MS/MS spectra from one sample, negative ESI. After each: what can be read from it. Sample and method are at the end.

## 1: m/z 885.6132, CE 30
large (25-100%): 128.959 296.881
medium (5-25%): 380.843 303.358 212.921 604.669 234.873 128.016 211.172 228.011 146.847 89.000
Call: No annotation. Eluted at 325 s.

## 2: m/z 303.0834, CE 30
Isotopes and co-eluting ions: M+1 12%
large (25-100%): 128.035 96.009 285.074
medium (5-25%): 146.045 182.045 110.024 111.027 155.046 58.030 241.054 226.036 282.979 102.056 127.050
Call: [M-H]-, C11H16N2O8, CC(=O)NC(CC(=O)O)C(=O)NC(CCC(=O)O)C(=O)O, spaglumic acid [level 2]. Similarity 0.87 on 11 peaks. Eluted at 341 s.
Assigned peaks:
- m/z 58.030 C2H4NO-
- m/z 96.009 C4H2NO2-
- m/z 102.056 C4H8NO2-
- m/z 128.035 C5H6NO3- (piece *C(CC(=O)O)NC(C)=O)
- m/z 146.045 C5H8NO4- (piece *NC(CCC(=O)O)C(=O)O)
- m/z 155.046 C6H7N2O3-
- m/z 182.045 C8H8NO4-
- m/z 226.036 C9H8NO6-
- m/z 285.074 C11H13N2O7-

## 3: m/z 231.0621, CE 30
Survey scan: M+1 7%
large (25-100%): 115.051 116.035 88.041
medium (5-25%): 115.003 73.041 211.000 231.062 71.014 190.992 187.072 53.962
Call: Composition C8H11N2O6-; not identified further. Eluted at 341 s.
Assigned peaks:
- m/z 71.014 C3H3O2-
- m/z 73.041 C2H5N2O-
- m/z 88.041 C3H6NO2-
- m/z 115.003 C4H3O4-
- m/z 115.051 C4H7N2O2-
- m/z 116.035 C4H6NO3-
- m/z 187.072 C7H11N2O4-
- m/z 231.062 precursor

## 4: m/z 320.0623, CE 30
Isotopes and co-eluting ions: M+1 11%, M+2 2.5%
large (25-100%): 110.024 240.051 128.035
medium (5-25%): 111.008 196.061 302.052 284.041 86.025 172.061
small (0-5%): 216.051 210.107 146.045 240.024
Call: C11H14NO10-; most likely C11H15NO10 as [M-H]-. No structure assigned. Eluted at 341 s.
Chance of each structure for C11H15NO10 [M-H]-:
- O=C(O)CCC(NC(=O)CC(O)(CC(=O)O)C(=O)O)C(=O)O 0.47
- O=C(O)CCC(NC(=O)C(O)(CC(=O)O)CC(=O)O)C(=O)O 0.30
- other 0.23
Assigned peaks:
- m/z 86.025 C3H4NO2-
- m/z 110.024 C5H4NO2-
- m/z 111.008 C5H3O3-
- m/z 128.035 C5H6NO3-
- m/z 172.061 C7H10NO4-
- m/z 196.061 C9H10NO4-
- m/z 216.051 C8H10NO6-
- m/z 240.051 C10H10NO6-
- m/z 284.041 C11H10NO8-
- m/z 302.052 C11H12NO9-

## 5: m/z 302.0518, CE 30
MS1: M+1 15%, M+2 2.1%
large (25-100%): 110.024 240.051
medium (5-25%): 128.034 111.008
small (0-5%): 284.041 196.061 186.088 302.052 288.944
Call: C11H12NO9-; most likely C11H13NO9 as [M-H]-. No structure assigned. Eluted at 341 s.
Chance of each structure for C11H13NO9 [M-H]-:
- O=C(O)CCC(C(=O)O)N1C(=O)CC(O)(CC(=O)O)C1=O 0.12
- O=C(O)C=C(CC(=O)NC(CCC(=O)O)C(=O)O)C(=O)O (in silico) 0.11
- other 0.77
Assigned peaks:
- m/z 110.024 C5H4NO2-
- m/z 111.008 C5H3O3-
- m/z 128.034 C5H6NO3-
- m/z 240.051 C10H10NO6-
- m/z 284.041 C11H10NO8-
- m/z 302.052 precursor

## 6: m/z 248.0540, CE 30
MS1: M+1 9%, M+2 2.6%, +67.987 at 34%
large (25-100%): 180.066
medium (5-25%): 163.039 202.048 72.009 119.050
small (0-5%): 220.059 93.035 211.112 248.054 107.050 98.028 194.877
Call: Composition C10H11NNaO5-; not identified further. This ion alone may not settle the call. Eluted at 351 s.
Assigned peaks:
- m/z 72.009 C2H2NO2-
- m/z 93.035 C6H5O-
- m/z 119.050 C8H7O-
- m/z 163.039 C9H7O3-
- m/z 180.066 C9H10NO3-
- m/z 202.048 C9H9NNaO3-
- m/z 220.059 C9H11NNaO4-
- m/z 248.054 precursor

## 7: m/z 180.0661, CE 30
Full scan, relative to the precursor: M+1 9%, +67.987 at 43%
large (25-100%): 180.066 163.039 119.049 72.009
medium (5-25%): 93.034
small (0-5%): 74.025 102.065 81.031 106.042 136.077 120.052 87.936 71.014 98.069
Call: Level 2: Tyrosine | C9H11NO3 | [M-H]- | O=C(O)C(N)Cc1ccc(O)cc1. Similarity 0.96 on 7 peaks. Possibly an in-source product of scan 6. Eluted at 352 s.
Assigned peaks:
- m/z 72.009 C2H2NO2-
- m/z 74.025 C2H4NO2- glycinate
- m/z 93.034 C6H5O- (piece *c1ccc(O)cc1)
- m/z 119.049 C8H7O-
- m/z 136.077 C8H10NO-
- m/z 163.039 C9H7O3-
- m/z 180.066 precursor

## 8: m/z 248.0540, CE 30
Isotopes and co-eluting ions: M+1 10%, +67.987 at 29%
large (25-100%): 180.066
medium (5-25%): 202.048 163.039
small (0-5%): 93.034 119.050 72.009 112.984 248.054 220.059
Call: Composition C10H11NNaO5-; not identified further. This ion alone may not settle the call. Eluted at 360 s.
Assigned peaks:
- m/z 72.009 C2H2NO2-
- m/z 93.034 C6H5O-
- m/z 119.050 C8H7O-
- m/z 163.039 C9H7O3-
- m/z 180.066 C9H10NO3-
- m/z 202.048 C9H9NNaO3-
- m/z 248.054 precursor

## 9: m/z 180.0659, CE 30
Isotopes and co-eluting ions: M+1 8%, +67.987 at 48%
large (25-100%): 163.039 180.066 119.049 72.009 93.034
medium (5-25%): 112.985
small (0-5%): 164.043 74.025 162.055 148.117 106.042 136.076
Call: C9H11NO3, seen as [M-H]-. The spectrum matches Tyrosine, c1cc(CC(N)C(=O)O)ccc1O (MSI level 2). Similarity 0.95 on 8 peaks. Possibly an in-source product of scan 8. Eluted at 360 s.
Assigned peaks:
- m/z 72.009 C2H2NO2-
- m/z 74.025 C2H4NO2- glycinate
- m/z 93.034 C6H5O- (piece *c1ccc(O)cc1)
- m/z 119.049 C8H7O-
- m/z 136.076 C8H10NO-
- m/z 162.055 C9H8NO2-
- m/z 163.039 C9H7O3-
- m/z 180.066 precursor

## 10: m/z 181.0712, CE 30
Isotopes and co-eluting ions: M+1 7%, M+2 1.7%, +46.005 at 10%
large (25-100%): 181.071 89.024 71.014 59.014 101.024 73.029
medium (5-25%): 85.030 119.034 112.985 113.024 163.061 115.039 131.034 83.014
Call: Tentative: Mannitol (C6H14O6, [M-H]-), OCC(O)C(O)C(O)C(O)CO, or a close isomer. Eluted at 372 s.
Assigned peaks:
- m/z 59.014 C2H3O2-
- m/z 71.014 C3H3O2-
- m/z 73.029 C3H5O2-
- m/z 83.014 C4H3O2-
- m/z 85.030 C4H5O2-
- m/z 89.024 C3H5O3-
- m/z 101.024 C4H5O3-
- m/z 113.024 C5H5O3-
- m/z 115.039 C5H7O3-
- m/z 119.034 C4H7O4-
- m/z 131.034 C5H7O4-
- m/z 163.061 C6H11O5-
- m/z 181.071 precursor

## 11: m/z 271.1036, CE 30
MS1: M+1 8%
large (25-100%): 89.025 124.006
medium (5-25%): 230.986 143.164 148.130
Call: Not annotated. Eluted at 377 s.

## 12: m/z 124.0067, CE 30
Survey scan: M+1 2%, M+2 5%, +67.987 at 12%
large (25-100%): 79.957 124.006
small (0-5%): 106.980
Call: Taurine, NCCS(=O)(=O)O; C2H7NO3S, [M-H]-. No standard was run. Eluted at 377 s.
Chance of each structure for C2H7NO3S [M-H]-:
- Taurine, NCCS(=O)(=O)O 0.93
- other 0.07

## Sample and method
Acquired on: Thermo Q Exactive HF hybrid Orbitrap
Run type: pooled QC
Sample metadata: material: HEK cells; chromatography: HILIC; XBridge BEH Amide (100 x 2.1mm,2.5um)
Title: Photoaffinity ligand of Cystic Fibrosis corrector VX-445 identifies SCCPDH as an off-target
